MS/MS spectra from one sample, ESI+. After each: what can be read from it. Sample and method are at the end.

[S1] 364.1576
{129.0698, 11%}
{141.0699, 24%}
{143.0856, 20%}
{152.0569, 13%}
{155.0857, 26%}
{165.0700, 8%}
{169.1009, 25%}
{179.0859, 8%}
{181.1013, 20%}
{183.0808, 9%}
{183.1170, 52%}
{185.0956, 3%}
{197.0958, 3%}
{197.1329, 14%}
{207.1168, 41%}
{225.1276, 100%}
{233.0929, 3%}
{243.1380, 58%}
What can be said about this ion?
Ion formula C19H26NO4S+; adduct and structure open. tR 3.4 min.
Peaks:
129.0698: C10H9+
141.0699: C11H9+
143.0856: C11H11+
155.0857: C12H11+
165.0700: C13H9+
169.1009: C13H13+
179.0859: C14H11+
181.1013: C14H13+
183.0808: C13H11O+
183.1170: C14H15+
197.1329: C15H17+
207.1168: C16H15+
225.1276: C16H17O+
243.1380: C16H19O2+

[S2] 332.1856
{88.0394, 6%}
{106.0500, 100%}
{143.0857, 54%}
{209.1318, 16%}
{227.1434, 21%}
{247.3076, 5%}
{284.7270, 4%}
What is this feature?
Ion formula C19H26NO4+; adduct and structure open. tR 3.5 min.
Peaks:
88.0394: C3H6NO2+
106.0500: C3H8NO3+
143.0857: C11H11+
209.1318: C16H17+
227.1434: C16H19O+

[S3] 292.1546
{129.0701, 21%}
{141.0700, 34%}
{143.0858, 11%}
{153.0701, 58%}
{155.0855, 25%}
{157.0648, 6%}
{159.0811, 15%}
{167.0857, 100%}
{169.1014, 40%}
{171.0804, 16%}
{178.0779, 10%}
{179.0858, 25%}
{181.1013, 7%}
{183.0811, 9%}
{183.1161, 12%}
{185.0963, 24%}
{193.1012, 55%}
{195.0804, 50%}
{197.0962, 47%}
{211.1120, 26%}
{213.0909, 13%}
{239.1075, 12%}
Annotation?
Ion C16H22NO4+, likely [M+NH4]+ of C16H18O4; structure open. tR 3.5 min.
Peaks:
129.0701: C10H9+
141.0700: C11H9+
143.0858: C11H11+
153.0701: C12H9+
155.0855: C12H11+
157.0648: C11H9O+
159.0811: C11H11O+
167.0857: C13H11+
169.1014: C13H13+
171.0804: C12H11O+
178.0779: C14H10+•
179.0858: C14H11+
181.1013: C14H13+
183.0811: C13H11O+
183.1161: C14H15+
185.0963: C13H13O+
193.1012: C15H13+ (CH9NO4 lost)
195.0804: C14H11O+ (C2H11NO3 lost)
197.0962: C14H13O+ (C2H9NO3 lost)
211.1120: C15H15O+ (CH7NO3 lost)
213.0909: C14H13O2+ (C2H9NO2 lost)
239.1075: C16H15O2+ (2 H2O + NH3 lost)

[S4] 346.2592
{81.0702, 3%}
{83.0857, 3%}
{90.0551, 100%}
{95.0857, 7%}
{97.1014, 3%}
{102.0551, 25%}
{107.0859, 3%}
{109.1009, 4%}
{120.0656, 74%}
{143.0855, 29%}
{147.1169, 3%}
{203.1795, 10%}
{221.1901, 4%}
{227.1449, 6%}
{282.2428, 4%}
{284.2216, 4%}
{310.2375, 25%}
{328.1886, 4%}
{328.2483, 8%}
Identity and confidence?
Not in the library, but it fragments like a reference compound (CCCCCCCCCCCCCC(=O)NC(CCO)C(=O)O) offset by +15.9949 = +O. 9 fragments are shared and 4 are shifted. Formula C18H35NO5, [M+H]+. The link is tentative. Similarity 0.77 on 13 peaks. tR 3.5 min.
Peaks:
81.0702: C6H9+
83.0857: C6H11+
90.0551: C3H8NO2+
95.0857: C7H11+
97.1014: C7H13+
102.0551: C4H8NO2+
109.1009: C8H13+
120.0656: C4H10NO3+
282.2428: C17H32NO2+ (CH2O2 + H2O lost)
310.2375: C18H32NO3+ (2 H2O lost)
328.2483: C18H34NO4+ (H2O lost)

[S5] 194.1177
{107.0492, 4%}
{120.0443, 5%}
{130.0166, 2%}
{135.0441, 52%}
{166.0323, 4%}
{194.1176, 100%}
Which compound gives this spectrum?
Ion formula C11H16NO2+; adduct and structure open. tR 3.5 min.
Peaks:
107.0492: C7H7O+ (C4H9NO lost)
120.0443: C7H6NO+ (C4H10O lost)
135.0441: C8H7O2+ (C3H9N lost)
194.1176: C11H16NO2+ precursor
Structure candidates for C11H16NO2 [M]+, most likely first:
(4-carboxyphenyl)methyl-trimethylazanium, C[N+](C)(C)Cc1ccc(C(=O)O)cc1 30%
not listed 70%

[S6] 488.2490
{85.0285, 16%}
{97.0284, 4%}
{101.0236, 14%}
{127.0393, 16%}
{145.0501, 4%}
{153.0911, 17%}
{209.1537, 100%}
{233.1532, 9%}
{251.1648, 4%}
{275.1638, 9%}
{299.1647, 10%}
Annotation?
Ion C23H38NO10+, likely [M+NH4]+ of C23H34O10; structure open. tR 3.5 min.
Peaks:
85.0285: C4H5O2+
97.0284: C5H5O2+
101.0236: C4H5O3+
127.0393: C6H7O3+
153.0911: C9H13O2+
209.1537: C13H21O2+
233.1532: C15H21O2+
251.1648: C15H23O3+
275.1638: C17H23O3+

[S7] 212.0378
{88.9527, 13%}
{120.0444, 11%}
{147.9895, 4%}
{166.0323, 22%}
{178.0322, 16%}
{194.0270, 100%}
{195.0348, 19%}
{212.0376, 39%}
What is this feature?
Ion C9H10NO3S+, likely [M+H]+ of C9H9NO3S; structure open. tR 3.6 min.
Peaks:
120.0444: C7H6NO+ (C2H4O2S lost)
166.0323: C8H8NOS+ (CH2O2 lost)
194.0270: C9H8NO2S+ (H2O lost)
195.0348: C9H9NO2S+•
212.0376: C9H10NO3S+ precursor

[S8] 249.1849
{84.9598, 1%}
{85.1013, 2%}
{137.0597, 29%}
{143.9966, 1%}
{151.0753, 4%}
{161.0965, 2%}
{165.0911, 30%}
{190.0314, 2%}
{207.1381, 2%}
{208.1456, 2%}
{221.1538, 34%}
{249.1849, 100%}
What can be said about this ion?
Ion formula C16H25O2+; adduct and structure open. tR 3.6 min.
Peaks:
85.1013: C6H13+
137.0597: C8H9O2+
151.0753: C9H11O2+ (C7H14 lost)
161.0965: C11H13O+ (C5H12O lost)
165.0911: C10H13O2+ (C6H12 lost)
207.1381: C13H19O2+ (C3H6 lost)
221.1538: C14H21O2+ (C2H4 lost)
249.1849: C16H25O2+ precursor

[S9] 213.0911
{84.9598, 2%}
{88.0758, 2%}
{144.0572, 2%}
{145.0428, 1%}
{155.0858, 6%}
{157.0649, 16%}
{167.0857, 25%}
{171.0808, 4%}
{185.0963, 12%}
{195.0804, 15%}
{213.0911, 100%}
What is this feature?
Ion formula C14H13O2+; adduct and structure open. tR 3.9 min.
Peaks:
155.0858: C12H11+ (C2H2O2 lost)
157.0649: C11H9O+ (C3H4O lost)
167.0857: C13H11+ (CH2O2 lost)
171.0808: C12H11O+ (C2H2O lost)
185.0963: C13H13O+ (CO lost)
195.0804: C14H11O+ (H2O lost)
213.0911: C14H13O2+ precursor

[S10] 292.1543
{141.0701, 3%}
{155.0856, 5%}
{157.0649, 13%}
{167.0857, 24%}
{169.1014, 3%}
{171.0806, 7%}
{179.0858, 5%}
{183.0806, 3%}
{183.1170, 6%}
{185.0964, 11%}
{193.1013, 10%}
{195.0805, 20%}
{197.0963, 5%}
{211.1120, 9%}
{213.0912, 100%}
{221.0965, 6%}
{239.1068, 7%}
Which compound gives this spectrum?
Ion formula C16H22NO4+; adduct and structure open. tR 3.9 min.
Peaks:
155.0856: C12H11+
157.0649: C11H9O+
167.0857: C13H11+
171.0806: C12H11O+
179.0858: C14H11+
183.1170: C14H15+
185.0964: C13H13O+
193.1013: C15H13+ (CH9NO4 lost)
195.0805: C14H11O+ (C2H11NO3 lost)
197.0963: C14H13O+ (C2H9NO3 lost)
211.1120: C15H15O+ (CH7NO3 lost)
213.0912: C14H13O2+ (C2H9NO2 lost)
221.0965: C16H13O+ (H9NO3 lost)
239.1068: C16H15O2+ (2 H2O + NH3 lost)

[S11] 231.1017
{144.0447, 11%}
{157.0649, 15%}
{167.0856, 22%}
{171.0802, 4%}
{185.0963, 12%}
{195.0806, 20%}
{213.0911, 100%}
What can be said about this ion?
Ion formula C14H15O3+; adduct and structure open. tR 3.9 min.
Peaks:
157.0649: C11H9O+ (C3H6O2 lost)
167.0856: C13H11+ (CH2O2 + H2O lost)
185.0963: C13H13O+ (CH2O2 lost)
195.0806: C14H11O+ (2 H2O lost)
213.0911: C14H13O2+ (H2O lost)

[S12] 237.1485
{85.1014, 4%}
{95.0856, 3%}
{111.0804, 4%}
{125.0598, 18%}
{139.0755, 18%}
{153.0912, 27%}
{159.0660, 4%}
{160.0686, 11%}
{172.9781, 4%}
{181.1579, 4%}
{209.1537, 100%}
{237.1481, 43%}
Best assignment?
Ion formula C14H21O3+; adduct and structure open. tR 3.9 min.
Peaks:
85.1014: C6H13+
125.0598: C7H9O2+
139.0755: C8H11O2+ (C6H10O lost)
153.0912: C9H13O2+ (C5H8O lost)
209.1537: C13H21O2+ (CO lost)
237.1481: C14H21O3+ precursor

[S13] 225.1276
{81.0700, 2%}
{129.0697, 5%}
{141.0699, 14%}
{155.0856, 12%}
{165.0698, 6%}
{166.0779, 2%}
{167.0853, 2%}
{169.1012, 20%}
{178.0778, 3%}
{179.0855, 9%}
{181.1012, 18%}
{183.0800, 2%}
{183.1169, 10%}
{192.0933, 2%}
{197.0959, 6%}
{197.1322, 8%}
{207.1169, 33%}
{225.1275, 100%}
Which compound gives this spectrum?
Ion formula C16H17O+; adduct and structure open. tR 4.0 min.
Peaks:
81.0700: C6H9+
129.0697: C10H9+ (C6H8O lost)
141.0699: C11H9+ (C5H8O lost)
155.0856: C12H11+ (C4H6O lost)
165.0698: C13H9+ (C3H8O lost)
167.0853: C13H11+ (C3H6O lost)
169.1012: C13H13+ (C3H4O lost)
179.0855: C14H11+ (C2H6O lost)
181.1012: C14H13+ (C2H4O lost)
183.0800: C13H11O+ (C3H6 lost)
183.1169: C14H15+ (C2H2O lost)
197.0959: C14H13O+ (C2H4 lost)
197.1322: C15H17+ (CO lost)
207.1169: C16H15+ (H2O lost)
225.1275: C16H17O+ precursor

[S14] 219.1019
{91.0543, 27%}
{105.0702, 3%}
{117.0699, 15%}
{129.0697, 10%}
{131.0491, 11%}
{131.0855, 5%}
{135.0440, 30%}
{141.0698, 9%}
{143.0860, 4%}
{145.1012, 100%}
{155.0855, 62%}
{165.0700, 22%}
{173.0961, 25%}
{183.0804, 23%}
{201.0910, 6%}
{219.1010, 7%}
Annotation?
Ion formula C13H15O3+; adduct and structure open. tR 4.0 min.
Peaks:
91.0543: C7H7+
117.0699: C9H9+
129.0697: C10H9+ (C3H6O3 lost)
131.0491: C9H7O+ (C4H8O2 lost)
131.0855: C10H11+ (C3H4O3 lost)
135.0440: C8H7O2+ (C5H8O lost)
141.0698: C11H9+ (C2H6O3 lost)
145.1012: C11H13+ (C2H2O3 lost)
155.0855: C12H11+ (CH2O2 + H2O lost)
165.0700: C13H9+ (3 H2O lost)
173.0961: C12H13O+ (CH2O2 lost)
183.0804: C13H11O+ (2 H2O lost)
201.0910: C13H13O2+ (H2O lost)
219.1010: C13H15O3+ precursor

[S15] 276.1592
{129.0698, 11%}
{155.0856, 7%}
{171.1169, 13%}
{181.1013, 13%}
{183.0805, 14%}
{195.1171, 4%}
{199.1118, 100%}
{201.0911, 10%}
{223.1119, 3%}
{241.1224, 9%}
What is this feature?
Ion C16H22NO3+, likely [M+NH4]+ of C16H18O3; structure open. tR 4.1 min.
Peaks:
129.0698: C10H9+
155.0856: C12H11+
171.1169: C13H15+
181.1013: C14H13+ (C2H9NO3 lost)
183.0805: C13H11O+ (C3H11NO2 lost)
195.1171: C15H15+ (CH7NO3 lost)
199.1118: C14H15O+ (C2H7NO2 lost)
201.0911: C13H13O2+ (C3H9NO lost)
241.1224: C16H17O2+ (H2O + NH3 lost)

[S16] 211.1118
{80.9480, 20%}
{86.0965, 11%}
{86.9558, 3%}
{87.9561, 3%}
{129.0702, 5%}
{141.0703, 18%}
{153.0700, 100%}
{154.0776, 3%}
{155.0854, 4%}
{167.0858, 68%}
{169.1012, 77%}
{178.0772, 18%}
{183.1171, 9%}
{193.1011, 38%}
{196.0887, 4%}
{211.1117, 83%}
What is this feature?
Level 4: C15H15O+. tR 4.1 min.
Peaks:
129.0702: C10H9+ (C5H6O lost)
141.0703: C11H9+ (C4H6O lost)
153.0700: C12H9+ (C3H6O lost)
167.0858: C13H11+ (C2H4O lost)
169.1012: C13H13+ (C2H2O lost)
178.0772: C14H10+•
183.1171: C14H15+ (CO lost)
193.1011: C15H13+ (H2O lost)
211.1117: C15H15O+ precursor

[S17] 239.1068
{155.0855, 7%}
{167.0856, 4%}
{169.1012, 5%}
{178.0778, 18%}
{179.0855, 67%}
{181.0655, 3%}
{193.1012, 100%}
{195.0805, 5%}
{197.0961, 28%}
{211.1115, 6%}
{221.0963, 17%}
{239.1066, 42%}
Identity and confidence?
Ion formula C16H15O2+; adduct and structure open. tR 4.1 min.
Peaks:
155.0855: C12H11+ (C4H4O2 lost)
169.1012: C13H13+ (C3H2O2 lost)
178.0778: C14H10+•
179.0855: C14H11+ (C2H4O2 lost)
193.1012: C15H13+ (CH2O2 lost)
195.0805: C14H11O+ (C2H4O lost)
197.0961: C14H13O+ (C2H2O lost)
211.1115: C15H15O+ (CO lost)
221.0963: C16H13O+ (H2O lost)
239.1066: C16H15O2+ precursor

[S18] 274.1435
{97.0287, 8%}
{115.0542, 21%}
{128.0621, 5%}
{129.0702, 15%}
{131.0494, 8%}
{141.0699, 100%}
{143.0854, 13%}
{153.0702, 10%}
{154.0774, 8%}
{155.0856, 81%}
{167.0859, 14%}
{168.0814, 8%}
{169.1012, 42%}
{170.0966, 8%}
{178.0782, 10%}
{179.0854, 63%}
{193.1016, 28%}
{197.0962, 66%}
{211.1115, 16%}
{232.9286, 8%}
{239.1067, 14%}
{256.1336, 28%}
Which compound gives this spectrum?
Ion formula C16H20NO3+; adduct and structure open. tR 4.2 min.
Peaks:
97.0287: C5H5O2+
115.0542: C9H7+
129.0702: C10H9+
131.0494: C9H7O+
141.0699: C11H9+
143.0854: C11H11+
153.0702: C12H9+
155.0856: C12H11+
167.0859: C13H11+
168.0814: C12H10N+
169.1012: C13H13+
170.0966: C12H12N+
179.0854: C14H11+ (C2H9NO3 lost)
193.1016: C15H13+ (CH7NO3 lost)
197.0962: C14H13O+ (C2H7NO2 lost)
211.1115: C15H15O+ (CH5NO2 lost)
239.1067: C16H15O2+ (H2O + NH3 lost)
256.1336: C16H18NO2+ (H2O lost)

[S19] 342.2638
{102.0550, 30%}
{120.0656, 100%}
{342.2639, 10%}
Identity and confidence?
Ion formula C19H36NO4+; adduct and structure open. tR 4.2 min.
Peaks:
102.0550: C4H8NO2+
120.0656: C4H10NO3+
342.2639: C19H36NO4+ precursor

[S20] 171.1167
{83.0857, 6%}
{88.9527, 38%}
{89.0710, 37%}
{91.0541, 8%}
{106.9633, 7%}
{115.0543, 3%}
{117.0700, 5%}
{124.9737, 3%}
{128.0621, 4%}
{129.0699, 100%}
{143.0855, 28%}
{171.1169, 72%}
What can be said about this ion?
Ion formula C13H15+; adduct and structure open. Possibly formed in the source. tR 4.2 min.
Peaks:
83.0857: C6H11+ (C7H4 lost)
91.0541: C7H7+ (C6H8 lost)
117.0700: C9H9+ (C4H6 lost)
129.0699: C10H9+ (C3H6 lost)
143.0855: C11H11+ (C2H4 lost)
171.1169: C13H15+ precursor

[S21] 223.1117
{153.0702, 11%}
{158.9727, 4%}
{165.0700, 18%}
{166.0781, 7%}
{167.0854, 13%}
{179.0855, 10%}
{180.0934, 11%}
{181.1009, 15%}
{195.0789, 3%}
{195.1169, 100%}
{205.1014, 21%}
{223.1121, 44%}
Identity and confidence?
Ion formula C16H15O+; adduct and structure open. tR 4.2 min.
Peaks:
153.0702: C12H9+ (C4H6O lost)
165.0700: C13H9+ (C3H6O lost)
167.0854: C13H11+ (C3H4O lost)
179.0855: C14H11+ (C2H4O lost)
180.0934: C14H12+•
181.1009: C14H13+ (C2H2O lost)
195.1169: C15H15+ (CO lost)
205.1014: C16H13+ (H2O lost)
223.1121: C16H15O+ precursor

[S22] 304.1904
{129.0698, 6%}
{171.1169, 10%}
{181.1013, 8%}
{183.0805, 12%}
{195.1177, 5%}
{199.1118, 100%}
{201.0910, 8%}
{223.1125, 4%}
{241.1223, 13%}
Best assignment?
Precursor ion composition C18H26NO3+; no structure assigned. tR 4.2 min.
Peaks:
129.0698: C10H9+
171.1169: C13H15+
195.1177: C15H15+
199.1118: C14H15O+
201.0910: C13H13O2+
223.1125: C16H15O+ (C2H11NO2 lost)
241.1223: C16H17O2+ (C2H9NO lost)

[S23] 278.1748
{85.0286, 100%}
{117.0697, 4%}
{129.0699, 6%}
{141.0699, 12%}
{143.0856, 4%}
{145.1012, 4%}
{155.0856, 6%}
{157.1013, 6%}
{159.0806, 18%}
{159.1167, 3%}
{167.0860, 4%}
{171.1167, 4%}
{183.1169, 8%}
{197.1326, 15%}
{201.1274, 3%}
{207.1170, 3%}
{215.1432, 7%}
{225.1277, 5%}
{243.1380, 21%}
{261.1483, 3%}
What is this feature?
Ion formula C16H24NO3+; adduct and structure open. tR 4.2 min.
Peaks:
85.0286: C4H5O2+
129.0699: C10H9+
141.0699: C11H9+
143.0856: C11H11+
145.1012: C11H13+
157.1013: C12H13+
159.0806: C11H11O+
183.1169: C14H15+ (C2H9NO3 lost)
197.1326: C15H17+ (CH7NO3 lost)
215.1432: C15H19O+ (CH5NO2 lost)
225.1277: C16H17O+ (2 H2O + NH3 lost)
243.1380: C16H19O2+ (H2O + NH3 lost)

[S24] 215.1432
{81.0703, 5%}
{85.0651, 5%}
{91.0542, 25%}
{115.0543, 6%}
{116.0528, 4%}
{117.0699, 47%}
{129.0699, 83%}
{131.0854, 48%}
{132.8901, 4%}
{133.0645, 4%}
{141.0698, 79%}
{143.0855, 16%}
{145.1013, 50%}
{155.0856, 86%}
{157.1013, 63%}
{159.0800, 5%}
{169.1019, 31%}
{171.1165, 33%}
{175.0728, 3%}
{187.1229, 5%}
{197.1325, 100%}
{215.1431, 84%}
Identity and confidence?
Ion formula C15H19O+; adduct and structure open. tR 4.3 min.
Peaks:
81.0703: C6H9+
85.0651: C5H9O+
91.0542: C7H7+
115.0543: C9H7+
117.0699: C9H9+ (C6H10O lost)
129.0699: C10H9+ (C5H10O lost)
131.0854: C10H11+ (C5H8O lost)
141.0698: C11H9+ (C4H10O lost)
143.0855: C11H11+ (C4H8O lost)
145.1013: C11H13+ (C4H6O lost)
155.0856: C12H11+ (C3H8O lost)
157.1013: C12H13+ (C3H6O lost)
159.0800: C11H11O+ (C4H8 lost)
169.1019: C13H13+ (C2H6O lost)
171.1165: C13H15+ (C2H4O lost)
197.1325: C15H17+ (H2O lost)
215.1431: C15H19O+ precursor

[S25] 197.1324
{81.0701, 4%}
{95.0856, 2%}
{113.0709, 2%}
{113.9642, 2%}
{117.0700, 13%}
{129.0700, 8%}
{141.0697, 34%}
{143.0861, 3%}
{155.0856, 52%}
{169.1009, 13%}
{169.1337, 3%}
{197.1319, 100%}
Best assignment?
Ion formula C15H17+; adduct and structure open. tR 4.3 min.
Peaks:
81.0701: C6H9+
95.0856: C7H11+
117.0700: C9H9+ (C6H8 lost)
129.0700: C10H9+ (C5H8 lost)
141.0697: C11H9+ (C4H8 lost)
143.0861: C11H11+ (C4H6 lost)
155.0856: C12H11+ (C3H6 lost)
169.1009: C13H13+ (C2H4 lost)
197.1319: C15H17+ precursor

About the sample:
Listed for the study as a whole: Pseudomonas, Bacillus
Acquired on: Q Exactive
This injection: medium: LB; time: 96 hours
Title: Pseud Bac timecourse
MassIVE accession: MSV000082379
